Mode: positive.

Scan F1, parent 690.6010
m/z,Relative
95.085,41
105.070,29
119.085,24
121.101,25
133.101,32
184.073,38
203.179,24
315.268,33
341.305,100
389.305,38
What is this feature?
[M+NH4]+ of DG 18:0_22:4, C43H76O5; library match, given at the level the spectrum supports. Chain lengths come from the fragments; sn-positions and double-bond positions are open. It comes off at 63.2 min.
Peak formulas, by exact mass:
  389.305 C25H41O3+
  341.305 C21H41O3+
  315.268 C22H35O+
  203.179 C15H23+
  184.073 C9H12O4+•
  133.101 C10H13+
  121.101 C9H13+
  119.085 C9H11+
  105.070 C8H9+
  95.085 C7H11+

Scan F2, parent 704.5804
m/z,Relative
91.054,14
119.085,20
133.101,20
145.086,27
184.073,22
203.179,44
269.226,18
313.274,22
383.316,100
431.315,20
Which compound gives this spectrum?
Likely formula C43H74O6 ([M+NH4]+, ion C43H78NO6+). Class: Glycerolipids. (p = 1.00). It comes off at 63.3 min.
Peak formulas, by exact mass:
  431.315 C27H43O4+
  383.316 C23H43O4+
  313.274 C19H37O3+
  269.226 C20H29+
  203.179 C15H23+
  184.073 C9H12O4+•
  145.086 C7H13O3+
  133.101 C10H13+
  119.085 C9H11+
  91.054 C7H7+

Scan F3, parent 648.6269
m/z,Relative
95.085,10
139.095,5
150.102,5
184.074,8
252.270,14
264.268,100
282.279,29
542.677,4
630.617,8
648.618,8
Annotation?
Head-group and chain ions give ceramide: Cer 18:1;O2/24:1, C42H81NO3, [M+H]+. It comes off at 63.6 min.
Peak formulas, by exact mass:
  630.617 C42H80NO2+ (loss of H2O)
  282.279 C18H36NO+
  264.268 C18H34N+
  95.085 C7H11+

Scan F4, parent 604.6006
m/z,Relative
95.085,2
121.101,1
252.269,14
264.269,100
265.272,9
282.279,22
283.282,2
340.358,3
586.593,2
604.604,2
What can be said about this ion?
ceramide; Cer 18:1;O2/22:0; C40H79NO3; [M+H-H2O]+. It comes off at 63.7 min.
Peak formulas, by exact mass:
  604.604 precursor
  282.279 C18H36NO+
  264.269 C18H34N+
  252.269 C17H34N+

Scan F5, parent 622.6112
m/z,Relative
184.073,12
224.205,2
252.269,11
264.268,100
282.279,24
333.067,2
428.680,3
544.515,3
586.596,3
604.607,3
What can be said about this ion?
ceramide; Cer 18:1;O2/22:0; C40H79NO3; [M+H]+. It comes off at 63.7 min.
Peak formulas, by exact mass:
  282.279 C18H36NO+
  264.268 C18H34N+
  252.269 C17H34N+

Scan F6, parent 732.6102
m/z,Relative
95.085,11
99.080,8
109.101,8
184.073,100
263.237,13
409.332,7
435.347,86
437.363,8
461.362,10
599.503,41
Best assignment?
Level 3: TG 42:4 | C45H78O6 | [M+NH4]+. Only the total of carbons and double bonds is known. It comes off at 64.1 min.
Peak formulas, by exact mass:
  599.503 C39H67O4+
  461.362 C29H49O4+
  437.363 C27H49O4+
  435.347 C27H47O4+
  409.332 C25H45O4+
  263.237 C18H31O+
  109.101 C8H13+
  99.080 C6H11O+
  95.085 C7H11+

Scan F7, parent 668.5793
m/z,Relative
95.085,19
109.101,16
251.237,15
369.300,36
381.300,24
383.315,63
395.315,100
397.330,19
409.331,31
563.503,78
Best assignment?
Best ion formula, uncertain: C40H78NO6+. It comes off at 64.2 min.
Peak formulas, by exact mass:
  563.503 C36H67O4+
  409.331 C25H45O4+
  397.330 C24H45O4+
  395.315 C24H43O4+
  383.315 C23H43O4+
  381.300 C23H41O4+
  369.300 C22H41O4+
  251.237 C17H31O+
  109.101 C8H13+
  95.085 C7H11+

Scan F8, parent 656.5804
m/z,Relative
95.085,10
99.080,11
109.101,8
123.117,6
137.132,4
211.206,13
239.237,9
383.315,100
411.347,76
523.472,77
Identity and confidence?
[M+NH4]+ of TG 36:0, C39H74O6 (rule-based lipid annotation). Sum composition; the individual chains are not resolved. It comes off at 64.6 min.
Peak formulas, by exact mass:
  523.472 C33H63O4+
  411.347 C25H47O4+
  383.315 C23H43O4+
  239.237 C16H31O+
  211.206 C14H27O+
  123.117 C9H15+
  109.101 C8H13+
  99.080 C6H11O+
  95.085 C7H11+

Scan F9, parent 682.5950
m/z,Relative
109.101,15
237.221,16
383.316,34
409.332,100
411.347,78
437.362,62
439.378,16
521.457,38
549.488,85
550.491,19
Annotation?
Lipid: TG 38:1 (C41H76O6, [M+NH4]+). Only the total of carbons and double bonds is known. It comes off at 64.7 min.
Peak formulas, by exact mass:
  549.488 C35H65O4+
  521.457 C33H61O4+
  439.378 C27H51O4+
  437.362 C27H49O4+
  411.347 C25H47O4+
  409.332 C25H45O4+
  383.316 C23H43O4+
  237.221 C16H29O+
  109.101 C8H13+

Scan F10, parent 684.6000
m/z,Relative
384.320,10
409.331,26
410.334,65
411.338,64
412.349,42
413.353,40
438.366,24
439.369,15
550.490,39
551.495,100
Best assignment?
Unknown. It comes off at 64.7 min.

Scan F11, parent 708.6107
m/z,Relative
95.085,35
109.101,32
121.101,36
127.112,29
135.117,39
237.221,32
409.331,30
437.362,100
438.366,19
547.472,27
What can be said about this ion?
Lipid: TG 40:2 (C43H78O6, [M+NH4]+). It comes off at 64.8 min.
Peak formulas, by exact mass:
  547.472 C35H63O4+
  437.362 C27H49O4+
  409.331 C25H45O4+
  237.221 C16H29O+
  135.117 C10H15+
  127.112 C8H15O+
  121.101 C9H13+
  109.101 C8H13+
  95.085 C7H11+

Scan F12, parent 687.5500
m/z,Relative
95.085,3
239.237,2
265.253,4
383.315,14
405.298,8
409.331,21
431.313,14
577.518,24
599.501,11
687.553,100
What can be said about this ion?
Likely formula C41H76O6 ([M+Na]+, ion C41H76NaO6+). (p = 0.97). It comes off at 65.1 min.
Peak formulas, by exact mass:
  687.553 precursor
  431.313 C25H44NaO4+
  409.331 C25H45O4+
  383.315 C23H43O4+
  265.253 C18H33O+
  239.237 C16H31O+
  95.085 C7H11+

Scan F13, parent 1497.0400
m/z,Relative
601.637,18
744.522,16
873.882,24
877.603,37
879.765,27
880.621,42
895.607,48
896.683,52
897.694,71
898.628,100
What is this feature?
No annotation. It comes off at 65.1 min.

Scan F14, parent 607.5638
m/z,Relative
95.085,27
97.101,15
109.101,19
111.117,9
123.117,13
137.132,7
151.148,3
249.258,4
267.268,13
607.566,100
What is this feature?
The ion is C39H75O4+. Class: Glycerolipids. (p = 1.00). It comes off at 65.2 min.
Peak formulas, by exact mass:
  607.566 precursor
  267.268 C18H35O+
  249.258 C18H33+
  151.148 C11H19+
  137.132 C10H17+
  123.117 C9H15+
  111.117 C8H15+
  109.101 C8H13+
  97.101 C7H13+
  95.085 C7H11+

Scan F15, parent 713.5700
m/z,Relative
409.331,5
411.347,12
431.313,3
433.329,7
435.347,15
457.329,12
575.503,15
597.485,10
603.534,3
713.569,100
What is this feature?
Likely formula C43H78O6 ([M+Na]+, ion C43H78NaO6+). (p = 0.96). It comes off at 65.3 min.
Peak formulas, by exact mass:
  713.569 precursor
  597.485 C37H66NaO4+
  457.329 C27H46NaO4+
  435.347 C27H47O4+
  431.313 C25H44NaO4+
  411.347 C25H47O4+
  409.331 C25H45O4+

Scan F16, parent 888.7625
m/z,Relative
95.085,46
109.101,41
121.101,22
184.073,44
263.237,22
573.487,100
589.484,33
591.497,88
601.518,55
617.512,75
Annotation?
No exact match. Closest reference: TG 50:3 ([M+NH4]+ 846.7545), shifted by +42.0106 (+C2H2O). Likely C55H98O7, observed as [M+NH4]+. The link is tentative. It comes off at 65.3 min.
Peak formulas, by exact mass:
  617.512 C39H69O5+
  601.518 C39H69O4+
  591.497 C37H67O5+
  589.484 C37H65O5+
  573.487 C37H65O4+
  263.237 C18H31O+
  121.101 C9H13+
  109.101 C8H13+
  95.085 C7H11+

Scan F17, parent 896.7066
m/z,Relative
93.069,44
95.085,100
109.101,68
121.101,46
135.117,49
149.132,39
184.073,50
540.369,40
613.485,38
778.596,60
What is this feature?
Level 3: PC 44:3 | C52H98NO8P | [M+H]+. Only the total of carbons and double bonds is known. It comes off at 65.3 min.
Peak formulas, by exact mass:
  184.073 C5H15NO4P+
  149.132 C11H17+
  135.117 C10H15+
  121.101 C9H13+
  109.101 C8H13+
  95.085 C7H11+
  93.069 C7H9+

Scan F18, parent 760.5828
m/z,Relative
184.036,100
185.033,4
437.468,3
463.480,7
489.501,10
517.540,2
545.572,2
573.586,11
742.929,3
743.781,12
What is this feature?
The ion is C42H83NO8P+. Class: Glycerophospholipids. (p = 0.97). It comes off at 65.4 min.
Peak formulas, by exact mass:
  489.501 C34H65O+
  184.036 C4H11NO5P+

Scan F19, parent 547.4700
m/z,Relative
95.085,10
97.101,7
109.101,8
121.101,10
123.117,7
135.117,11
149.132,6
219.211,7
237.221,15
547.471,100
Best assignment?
The ion is C35H63O4+. Class: Glycerolipids. (p = 0.97). It comes off at 65.5 min.
Peak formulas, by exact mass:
  547.471 precursor
  237.221 C16H29O+
  219.211 C16H27+
  149.132 C11H17+
  135.117 C10H15+
  123.117 C9H15+
  121.101 C9H13+
  109.101 C8H13+
  97.101 C7H13+
  95.085 C7H11+

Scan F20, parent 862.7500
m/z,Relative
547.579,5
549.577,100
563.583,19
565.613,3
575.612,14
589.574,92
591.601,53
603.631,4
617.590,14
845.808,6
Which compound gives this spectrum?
Not annotated. It comes off at 65.5 min.

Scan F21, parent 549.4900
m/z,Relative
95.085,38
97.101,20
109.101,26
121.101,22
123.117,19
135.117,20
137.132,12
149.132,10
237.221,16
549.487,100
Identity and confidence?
Likely formula C35H66O5 ([M+H-H2O]+, ion C35H65O4+). Class: Glycerolipids. (p = 0.92). It comes off at 65.6 min.
Peak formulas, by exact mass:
  549.487 precursor
  237.221 C16H29O+
  149.132 C11H17+
  137.132 C10H17+
  135.117 C10H15+
  123.117 C9H15+
  121.101 C9H13+
  109.101 C8H13+
  97.101 C7H13+
  95.085 C7H11+

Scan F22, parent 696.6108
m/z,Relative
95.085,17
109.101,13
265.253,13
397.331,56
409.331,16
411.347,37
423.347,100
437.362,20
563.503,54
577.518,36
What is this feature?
Level 3: TG 39:1 | C42H78O6 | [M+NH4]+. It comes off at 65.7 min.
Peak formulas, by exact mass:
  577.518 C37H69O4+
  563.503 C36H67O4+
  437.362 C27H49O4+
  423.347 C26H47O4+
  411.347 C25H47O4+
  409.331 C25H45O4+
  397.331 C24H45O4+
  265.253 C18H33O+
  109.101 C8H13+
  95.085 C7H11+

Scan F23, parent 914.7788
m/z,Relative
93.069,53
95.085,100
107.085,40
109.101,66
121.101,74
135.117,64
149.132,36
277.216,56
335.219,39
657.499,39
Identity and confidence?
The ion is C57H104NO7+. This ion alone may not settle the call. (p = 0.90). It comes off at 66.0 min.
Peak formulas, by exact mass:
  657.499 C40H67NO6+•
  277.216 C18H29O2+
  149.132 C11H17+
  135.117 C10H15+
  121.101 C9H13+
  109.101 C8H13+
  107.085 C8H11+
  95.085 C7H11+
  93.069 C7H9+

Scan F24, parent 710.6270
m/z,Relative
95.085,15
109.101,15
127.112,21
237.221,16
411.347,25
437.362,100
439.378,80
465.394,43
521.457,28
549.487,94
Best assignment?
[M+NH4]+ of TG 40:1, C43H80O6 (rule-based lipid annotation). It comes off at 66.1 min.
Peak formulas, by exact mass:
  549.487 C35H65O4+
  521.457 C33H61O4+
  465.394 C29H53O4+
  439.378 C27H51O4+
  437.362 C27H49O4+
  411.347 C25H47O4+
  237.221 C16H29O+
  127.112 C8H15O+
  109.101 C8H13+
  95.085 C7H11+

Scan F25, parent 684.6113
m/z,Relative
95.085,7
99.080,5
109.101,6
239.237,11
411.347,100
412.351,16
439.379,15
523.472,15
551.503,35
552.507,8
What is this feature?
Level 3: TG 38:0 | C41H78O6 | [M+NH4]+. It comes off at 66.1 min.
Peak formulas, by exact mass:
  551.503 C35H67O4+
  523.472 C33H63O4+
  439.379 C27H51O4+
  411.347 C25H47O4+
  239.237 C16H31O+
  109.101 C8H13+
  99.080 C6H11O+
  95.085 C7H11+

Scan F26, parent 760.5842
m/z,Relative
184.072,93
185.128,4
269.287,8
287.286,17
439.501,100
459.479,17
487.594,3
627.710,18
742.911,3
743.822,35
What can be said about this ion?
Lipid: PC 34:1 (C42H82NO8P, [M+H]+). Only the total of carbons and double bonds is known. It comes off at 66.5 min.
Peak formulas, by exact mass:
  184.072 C9H12O4+•

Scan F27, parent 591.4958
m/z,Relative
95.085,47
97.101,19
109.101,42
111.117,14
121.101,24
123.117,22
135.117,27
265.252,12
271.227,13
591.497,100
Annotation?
Level 4: C37H66O5 | [M+H]+. It comes off at 66.5 min.
Peak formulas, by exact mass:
  591.497 precursor
  271.227 C16H31O3+
  265.252 C18H33O+
  135.117 C10H15+
  123.117 C9H15+
  121.101 C9H13+
  111.117 C8H15+
  109.101 C8H13+
  97.101 C7H13+
  95.085 C7H11+

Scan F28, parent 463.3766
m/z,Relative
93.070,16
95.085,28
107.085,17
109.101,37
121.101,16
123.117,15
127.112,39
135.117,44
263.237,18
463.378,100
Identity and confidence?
The ion is C29H51O4+. (p = 1.00). It comes off at 66.5 min.
Peak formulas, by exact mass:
  463.378 precursor
  263.237 C18H31O+
  135.117 C10H15+
  127.112 C8H15O+
  123.117 C9H15+
  121.101 C9H13+
  109.101 C8H13+
  107.085 C8H11+
  95.085 C7H11+
  93.070 C7H9+

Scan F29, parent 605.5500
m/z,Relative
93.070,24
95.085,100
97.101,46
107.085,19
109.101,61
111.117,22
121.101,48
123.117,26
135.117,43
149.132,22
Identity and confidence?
The ion is C39H73O4+. (p = 1.00). It comes off at 66.6 min.
Peak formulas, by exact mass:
  149.132 C11H17+
  135.117 C10H15+
  123.117 C9H15+
  121.101 C9H13+
  111.117 C8H15+
  109.101 C8H13+
  107.085 C8H11+
  97.101 C7H13+
  95.085 C7H11+
  93.070 C7H9+

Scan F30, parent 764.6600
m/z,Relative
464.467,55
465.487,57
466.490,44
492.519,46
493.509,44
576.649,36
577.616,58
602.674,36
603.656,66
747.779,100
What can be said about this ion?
Unassigned. It comes off at 66.7 min.

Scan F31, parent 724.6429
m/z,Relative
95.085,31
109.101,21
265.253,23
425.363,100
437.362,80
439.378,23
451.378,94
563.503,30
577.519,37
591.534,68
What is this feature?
Level 3: TG 41:1 | C44H82O6 | [M+NH4]+. Sum composition; the individual chains are not resolved. It comes off at 67.0 min.
Peak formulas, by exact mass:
  591.534 C38H71O4+
  577.519 C37H69O4+
  563.503 C36H67O4+
  451.378 C28H51O4+
  439.378 C27H51O4+
  437.362 C27H49O4+
  425.363 C26H49O4+
  265.253 C18H33O+
  109.101 C8H13+
  95.085 C7H11+

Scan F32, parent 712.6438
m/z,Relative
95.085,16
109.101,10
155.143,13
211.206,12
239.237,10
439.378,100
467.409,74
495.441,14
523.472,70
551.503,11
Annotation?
[M+NH4]+ of TG 40:0, C43H82O6 (rule-based lipid annotation). Sum composition; the individual chains are not resolved. It comes off at 67.3 min.
Peak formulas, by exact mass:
  551.503 C35H67O4+
  523.472 C33H63O4+
  495.441 C31H59O4+
  467.409 C29H55O4+
  439.378 C27H51O4+
  239.237 C16H31O+
  211.206 C14H27O+
  155.143 C10H19O+
  109.101 C8H13+
  95.085 C7H11+

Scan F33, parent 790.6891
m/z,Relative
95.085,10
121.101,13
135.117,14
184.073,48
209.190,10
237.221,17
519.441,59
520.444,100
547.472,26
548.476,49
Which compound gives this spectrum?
triacylglycerol; TG 46:3; C49H88O6; [M+NH4]+. It comes off at 67.6 min.
Peak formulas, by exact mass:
  547.472 C35H63O4+
  519.441 C33H59O4+
  237.221 C16H29O+
  209.190 C14H25O+
  135.117 C10H15+
  121.101 C9H13+
  95.085 C7H11+

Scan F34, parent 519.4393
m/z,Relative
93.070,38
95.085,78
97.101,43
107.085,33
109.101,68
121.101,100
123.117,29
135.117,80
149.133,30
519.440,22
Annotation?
The ion is C33H59O4+. Class: Glycerolipids. (p = 0.96) Possibly an in-source product of F33. It comes off at 67.6 min.
Peak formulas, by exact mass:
  519.440 precursor
  149.133 C11H17+
  135.117 C10H15+
  123.117 C9H15+
  121.101 C9H13+
  109.101 C8H13+
  107.085 C8H11+
  97.101 C7H13+
  95.085 C7H11+
  93.070 C7H9+

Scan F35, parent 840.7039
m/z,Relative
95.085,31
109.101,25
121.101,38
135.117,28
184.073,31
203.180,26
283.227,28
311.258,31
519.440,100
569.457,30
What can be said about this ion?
triacylglycerol; TG 50:6; C53H90O6; [M+NH4]+. Only the total of carbons and double bonds is known. It comes off at 67.7 min.
Peak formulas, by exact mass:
  569.457 C37H61O4+
  519.440 C33H59O4+
  311.258 C19H35O3+
  283.227 C17H31O3+
  203.180 C15H23+
  135.117 C10H15+
  121.101 C9H13+
  109.101 C8H13+
  95.085 C7H11+

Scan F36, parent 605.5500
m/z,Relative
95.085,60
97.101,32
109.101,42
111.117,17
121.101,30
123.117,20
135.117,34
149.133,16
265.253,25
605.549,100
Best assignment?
The ion is C39H73O4+. Class: Glycerolipids. (p = 1.00). It comes off at 67.7 min.
Peak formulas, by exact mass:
  605.549 precursor
  265.253 C18H33O+
  149.133 C11H17+
  135.117 C10H15+
  123.117 C9H15+
  121.101 C9H13+
  111.117 C8H15+
  109.101 C8H13+
  97.101 C7H13+
  95.085 C7H11+

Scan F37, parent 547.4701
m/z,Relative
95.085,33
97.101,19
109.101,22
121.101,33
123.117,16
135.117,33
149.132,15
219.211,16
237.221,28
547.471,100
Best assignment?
The ion is C35H63O4+. Class: Glycerolipids. (p = 0.97). It comes off at 67.7 min.
Peak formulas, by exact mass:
  547.471 precursor
  237.221 C16H29O+
  219.211 C16H27+
  149.132 C11H17+
  135.117 C10H15+
  123.117 C9H15+
  121.101 C9H13+
  109.101 C8H13+
  97.101 C7H13+
  95.085 C7H11+

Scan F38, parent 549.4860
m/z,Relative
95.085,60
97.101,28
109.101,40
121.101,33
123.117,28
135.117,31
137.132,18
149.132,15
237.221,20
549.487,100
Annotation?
Likely formula C35H66O5 ([M+H-H2O]+, ion C35H65O4+). Class: Glycerolipids. (p = 0.92). It comes off at 67.8 min.
Peak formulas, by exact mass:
  549.487 precursor
  237.221 C16H29O+
  149.132 C11H17+
  137.132 C10H17+
  135.117 C10H15+
  123.117 C9H15+
  121.101 C9H13+
  109.101 C8H13+
  97.101 C7H13+
  95.085 C7H11+

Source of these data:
Sample origin: Papio anubis
Mass spectrometer: LTQ Orbitrap Velos (Thermo Scientific)
Material: fetal cardiac tissue
Study: MetaboLights MTBLS426 - GNPS Sexual dimorphism in the fetal cardiac response to maternal nutrient restriction.
Repository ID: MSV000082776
